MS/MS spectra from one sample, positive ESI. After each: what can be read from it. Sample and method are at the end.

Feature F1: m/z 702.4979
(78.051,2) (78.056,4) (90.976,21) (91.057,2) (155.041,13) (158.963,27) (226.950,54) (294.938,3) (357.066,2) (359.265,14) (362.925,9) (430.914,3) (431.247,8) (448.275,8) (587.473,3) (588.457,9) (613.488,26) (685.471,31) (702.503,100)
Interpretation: Unassigned. RT 12.8 min.

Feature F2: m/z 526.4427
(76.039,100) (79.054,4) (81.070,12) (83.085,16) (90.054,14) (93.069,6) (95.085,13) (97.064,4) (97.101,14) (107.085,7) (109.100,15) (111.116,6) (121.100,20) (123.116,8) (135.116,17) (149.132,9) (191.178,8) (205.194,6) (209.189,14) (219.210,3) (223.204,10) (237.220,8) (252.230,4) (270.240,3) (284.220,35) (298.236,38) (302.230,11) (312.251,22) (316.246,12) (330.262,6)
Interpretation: Ion formula C31H60NO5+; adduct and structure open. RT 12.9 min.
Peaks:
- 330.262 C18H36NO4+ (loss of C13H24O)
- 316.246 C17H34NO4+
- 312.251 C18H34NO3+
- 302.230 C16H32NO4+
- 298.236 C17H32NO3+
- 284.220 C16H30NO3+
- 237.220 C16H29O+
- 223.204 C15H27O+
- 209.189 C14H25O+
- 205.194 C15H25+
- 191.178 C14H23+
- 149.132 C11H17+
- 135.116 C10H15+
- 123.116 C9H15+
- 121.100 C9H13+
- 111.116 C8H15+
- 109.100 C8H13+
- 107.085 C8H11+
- 97.101 C7H13+
- 97.064 C6H9O+
- 95.085 C7H11+
- 93.069 C7H9+
- 90.054 C3H8NO2+
- 83.085 C6H11+
- 81.070 C6H9+
- 76.039 C2H6NO2+

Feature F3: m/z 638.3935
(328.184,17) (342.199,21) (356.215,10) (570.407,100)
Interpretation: Not annotated. RT 12.9 min.

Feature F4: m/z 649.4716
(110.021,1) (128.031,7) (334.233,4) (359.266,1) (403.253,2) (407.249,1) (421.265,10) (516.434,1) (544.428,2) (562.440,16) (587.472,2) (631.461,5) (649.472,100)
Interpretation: Ion C35H66N2NaO7+, likely [M+Na]+ of C35H66N2O7; structure open. RT 12.9 min.
Peaks:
- 649.472 C35H66N2NaO7+ precursor
- 631.461 C35H64N2NaO6+ (loss of H2O)
- 587.472 C34H64N2NaO4+ (loss of CH2O3)
- 562.440 C32H61NNaO5+ (loss of C3H5NO2)
- 516.434 C31H59NNaO3+ (loss of C4H7NO4)
- 421.265 C21H38N2NaO5+
- 407.249 C20H36N2NaO5+
- 403.253 C21H36N2NaO4+
- 334.233 C18H33NNaO3+
- 128.031 C3H7NNaO3+
- 110.021 C3H5NNaO2+
Chance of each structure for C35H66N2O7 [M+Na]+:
- CC(C)CCCCCCCCCCC(=O)OC(CCCCCCCCCCC(C)C)CC(=O)NCC(=O)NC(CO)C(=O)O (in silico): 0.10
- NAGlySer 14:0/16:0, CCCCCCCCCCCCCC(=O)OC(CCCCCCCC)CCCCCCC(=O)NCC(=O)NC(CO)C(=O)O: 0.07
- CCCCCCCCCCCCCC(=O)OC(CCCCCCCCCCCCC)CC(=O)NCC(=O)NC(CO)C(=O)O (in silico): 0.05
- not listed: 0.78

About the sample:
Source given for the study: environmental samples
Acquired on: Q Exactive
Preparation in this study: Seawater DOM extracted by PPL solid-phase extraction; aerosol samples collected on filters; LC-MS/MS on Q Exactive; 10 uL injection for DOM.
Sample metadata: material: seawater dissolved organic matter; setting: BEAST 2018 mesocosm experiment; bloom: 3; extract: PPL solid-phase extraction
Dataset: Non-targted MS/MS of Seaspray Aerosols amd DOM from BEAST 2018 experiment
